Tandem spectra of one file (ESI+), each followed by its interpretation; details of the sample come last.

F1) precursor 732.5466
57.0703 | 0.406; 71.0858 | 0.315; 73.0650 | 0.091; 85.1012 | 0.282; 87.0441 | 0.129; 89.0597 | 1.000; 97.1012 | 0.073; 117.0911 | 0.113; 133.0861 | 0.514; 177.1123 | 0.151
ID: Likely formula C36H74O13 ([M+NH4]+, ion C36H78NO13+). Estimated probability 0.91. RT = 337 s.
Ranked candidates for C36H74O13 [M+NH4]+: CCCCCCCCCCCCOCCOCCOCCOCCOCCOCCOCCOCCOCCOCCOCCOCCO: 0.46; none of these: 0.54

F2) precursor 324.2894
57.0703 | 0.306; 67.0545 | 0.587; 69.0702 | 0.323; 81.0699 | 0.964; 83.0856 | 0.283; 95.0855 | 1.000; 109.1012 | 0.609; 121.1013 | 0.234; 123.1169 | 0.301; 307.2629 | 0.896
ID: Ion formula C20H38NO2+; adduct and structure open. Estimated probability 1.00. RT = 353 s

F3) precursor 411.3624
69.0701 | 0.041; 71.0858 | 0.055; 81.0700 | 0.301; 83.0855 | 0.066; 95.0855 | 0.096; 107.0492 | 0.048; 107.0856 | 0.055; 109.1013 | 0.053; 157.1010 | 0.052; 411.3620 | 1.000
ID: Ion formula C29H47O+; adduct and structure open. Estimated probability 1.00. RT = 462 s

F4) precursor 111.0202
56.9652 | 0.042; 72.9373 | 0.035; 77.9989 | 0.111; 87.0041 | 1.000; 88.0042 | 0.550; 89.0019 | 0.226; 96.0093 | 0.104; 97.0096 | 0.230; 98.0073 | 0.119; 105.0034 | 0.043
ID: Unassigned. RT = 320 s

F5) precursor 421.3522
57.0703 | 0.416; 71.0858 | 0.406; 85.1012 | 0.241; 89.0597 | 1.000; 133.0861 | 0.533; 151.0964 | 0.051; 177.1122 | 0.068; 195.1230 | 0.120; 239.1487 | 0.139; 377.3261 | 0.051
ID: Likely formula C23H48O6 ([M+H]+, ion C23H49O6+). Estimated probability 0.99. RT = 369 s.
Ranked candidates for C23H48O6 [M+H]+: 2-[2-[2-[2-(2-tridecoxyethoxy)ethoxy]ethoxy]ethoxy]ethanol, CCCCCCCCCCCCCOCCOCCOCCOCCOCCO: 0.48; none of these: 0.52

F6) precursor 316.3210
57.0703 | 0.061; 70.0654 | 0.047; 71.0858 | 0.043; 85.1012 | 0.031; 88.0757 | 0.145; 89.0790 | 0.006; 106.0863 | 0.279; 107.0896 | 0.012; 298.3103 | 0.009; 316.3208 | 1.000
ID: Ion formula C19H42NO2+; adduct and structure open. Estimated probability 1.00. RT = 288 s

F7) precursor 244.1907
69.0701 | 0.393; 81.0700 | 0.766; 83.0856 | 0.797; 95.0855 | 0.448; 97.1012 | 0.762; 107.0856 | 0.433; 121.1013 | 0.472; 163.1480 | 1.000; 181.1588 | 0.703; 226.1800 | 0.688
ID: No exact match. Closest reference: Brassylic acid, O=C(O)CCCCCCCCCCCC(=O)O ([M+H]+ 245.1747), shifted by -0.9840 (+HN -O). Ion C13H26NO3+, neutral C13H25NO3. Likely change: O replaced by NH (such as acid to amide). The scaffold is a hypothesis. RT = 417 s

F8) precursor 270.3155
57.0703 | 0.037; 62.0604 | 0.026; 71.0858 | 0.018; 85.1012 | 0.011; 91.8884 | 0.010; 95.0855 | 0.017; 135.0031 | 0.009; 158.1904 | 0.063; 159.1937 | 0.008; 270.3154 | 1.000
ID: Ion formula C18H40N+; adduct and structure open. Estimated probability 0.99. RT = 291 s

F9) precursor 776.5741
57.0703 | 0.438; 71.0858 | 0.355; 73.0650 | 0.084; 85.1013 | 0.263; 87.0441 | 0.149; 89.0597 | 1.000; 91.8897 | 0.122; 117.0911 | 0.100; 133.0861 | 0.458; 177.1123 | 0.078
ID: Likely formula C38H78O14 ([M+NH4]+, ion C38H82NO14+). Estimated probability 0.91. RT = 332 s.
Ranked candidates for C38H78O14 [M+NH4]+: CCCCCCCCCCCCOCCOCCOCCOCCOCCOCCOCCOCCOCCOCCOCCOCCOCCO: 0.47; none of these: 0.53

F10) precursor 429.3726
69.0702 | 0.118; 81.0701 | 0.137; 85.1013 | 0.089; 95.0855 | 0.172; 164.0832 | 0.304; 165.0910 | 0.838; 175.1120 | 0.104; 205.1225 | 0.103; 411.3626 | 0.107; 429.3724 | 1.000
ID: Ion formula C29H49O2+; adduct and structure open. Estimated probability 0.99. RT = 464 s

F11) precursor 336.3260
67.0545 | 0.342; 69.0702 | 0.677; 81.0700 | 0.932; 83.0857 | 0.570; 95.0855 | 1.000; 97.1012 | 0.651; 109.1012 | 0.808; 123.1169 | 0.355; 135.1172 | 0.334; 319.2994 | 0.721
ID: Likely formula C22H41NO ([M+H]+, ion C22H42NO+). Estimated probability 0.91. RT = 432 s

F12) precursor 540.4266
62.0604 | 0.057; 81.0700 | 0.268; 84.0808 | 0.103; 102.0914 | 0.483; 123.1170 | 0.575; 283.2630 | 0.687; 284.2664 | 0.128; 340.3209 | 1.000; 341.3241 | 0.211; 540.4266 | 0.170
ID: Likely formula C31H57NO6 ([M+H]+, ion C31H58NO6+). Class: Fatty Acyls. Estimated probability 0.93. RT = 343 s.
Ranked candidates for C31H57NO6 [M+H]+: CCCCCCCCCCCCCCCC(=O)OCCN1C(C)(C)CC(OC(=O)CCC(=O)O)CC1(C)C (in silico): 0.23; none of these: 0.77

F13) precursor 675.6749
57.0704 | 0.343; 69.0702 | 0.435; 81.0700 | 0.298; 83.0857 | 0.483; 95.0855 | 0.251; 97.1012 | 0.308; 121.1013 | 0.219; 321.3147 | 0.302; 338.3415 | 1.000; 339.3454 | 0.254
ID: Ion formula C44H87N2O2+; adduct and structure open. Estimated probability 0.99. RT = 454 s

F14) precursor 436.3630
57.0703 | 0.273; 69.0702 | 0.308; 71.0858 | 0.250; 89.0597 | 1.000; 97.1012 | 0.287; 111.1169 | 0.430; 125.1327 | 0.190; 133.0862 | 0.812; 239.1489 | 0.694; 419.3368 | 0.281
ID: Likely formula C23H46O6 ([M+NH4]+, ion C23H50NO6+). Estimated probability 0.95. RT = 351 s.
Ranked candidates for C23H46O6 [M+NH4]+: CCCCCCCCCCCC1COCCOCCOCCOCCOCCO1 (in silico): 0.07; CCCCCCCCCCCC=COCCOCCOCCOCCOCCO (in silico): 0.05; none of these: 0.88

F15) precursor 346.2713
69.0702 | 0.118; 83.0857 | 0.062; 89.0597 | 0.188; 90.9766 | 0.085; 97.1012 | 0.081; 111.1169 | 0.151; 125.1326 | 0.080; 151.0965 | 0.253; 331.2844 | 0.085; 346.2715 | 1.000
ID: Ion formula C20H37NNaO2+; adduct and structure open. Another ion of the same compound would help confirm this. Estimated probability 0.94. RT = 352 s

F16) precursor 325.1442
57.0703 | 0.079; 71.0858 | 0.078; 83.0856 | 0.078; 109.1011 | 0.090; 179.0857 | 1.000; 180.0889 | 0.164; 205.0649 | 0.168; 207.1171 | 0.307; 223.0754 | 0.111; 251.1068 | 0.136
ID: Likely formula C20H20O4 ([M+H]+, ion C20H21O4+). Estimated probability 0.93. RT = 327 s.
Ranked candidates for C20H20O4 [M+H]+: ethyl 9-(2-ethoxy-2-oxoethyl)fluorene-9-carboxylate, CCOC(=O)CC1(C(=O)OCC)c2ccccc2-c2ccccc21: 0.07; CCOC(=O)C1(C(=O)OCC)Cc2ccccc2-c2ccccc21 (in silico): 0.06; none of these: 0.87

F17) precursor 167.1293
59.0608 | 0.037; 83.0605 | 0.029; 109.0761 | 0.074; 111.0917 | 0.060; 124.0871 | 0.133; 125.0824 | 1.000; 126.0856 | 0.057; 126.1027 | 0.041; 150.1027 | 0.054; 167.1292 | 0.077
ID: Ion formula C8H15N4+; adduct and structure open. Estimated probability 1.00. RT = 441 s

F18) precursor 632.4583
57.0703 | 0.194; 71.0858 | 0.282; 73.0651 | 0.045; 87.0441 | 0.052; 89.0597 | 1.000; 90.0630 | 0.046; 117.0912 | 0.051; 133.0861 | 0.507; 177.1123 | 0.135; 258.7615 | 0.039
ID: Likely formula C30H62O12 ([M+NH4]+, ion C30H66NO12+). Estimated probability 0.96. RT = 285 s.
Ranked candidates for C30H62O12 [M+NH4]+: CCCCCCCCOCCOCCOCCOCCOCCOCCOCCOCCOCCOCCOCCO: 0.43; none of these: 0.57

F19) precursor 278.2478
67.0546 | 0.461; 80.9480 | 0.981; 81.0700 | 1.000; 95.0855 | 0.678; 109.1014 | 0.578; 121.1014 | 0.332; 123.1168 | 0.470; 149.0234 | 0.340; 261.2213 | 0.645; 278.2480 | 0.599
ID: Ion formula C18H32NO+; adduct and structure open. Estimated probability 0.96. RT = 287 s

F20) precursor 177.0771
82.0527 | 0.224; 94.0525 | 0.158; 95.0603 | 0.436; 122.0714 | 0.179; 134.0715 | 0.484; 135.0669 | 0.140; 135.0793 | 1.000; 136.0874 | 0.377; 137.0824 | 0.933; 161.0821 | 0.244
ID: Best ion formula, uncertain: C8H9N4O+. Estimated probability 0.85. RT = 448 s

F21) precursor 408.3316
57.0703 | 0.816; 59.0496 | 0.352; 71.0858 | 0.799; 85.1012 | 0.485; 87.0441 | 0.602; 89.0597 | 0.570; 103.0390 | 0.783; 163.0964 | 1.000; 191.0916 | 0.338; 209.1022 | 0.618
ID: Likely formula C21H42O6 ([M+NH4]+, ion C21H46NO6+). Class: Carboxylic acids and derivatives. Estimated probability 0.98. RT = 370 s.
Ranked candidates for C21H42O6 [M+NH4]+: 2-[2-[2-(2-tridecoxyethoxy)ethoxy]ethoxy]acetic acid, CCCCCCCCCCCCCOCCOCCOCCOCC(=O)O: 0.30; none of these: 0.70

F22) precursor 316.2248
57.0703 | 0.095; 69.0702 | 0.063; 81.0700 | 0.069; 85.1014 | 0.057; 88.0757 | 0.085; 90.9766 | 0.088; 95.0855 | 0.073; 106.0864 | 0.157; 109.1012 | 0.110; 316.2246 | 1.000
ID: Ion formula C18H31NNaO2+; adduct and structure open. Another ion of the same compound would help confirm this. Estimated probability 0.98. RT = 299 s

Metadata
Organism: Homo sapiens
MS platform: Q Exactive
Run details: method: positive mode, Q Exactive; material: stool; clinical group: schizophrenia
Dataset: Schizophrenia and aging study
Tags: Metabolomics, Stool, LC/MS
Repository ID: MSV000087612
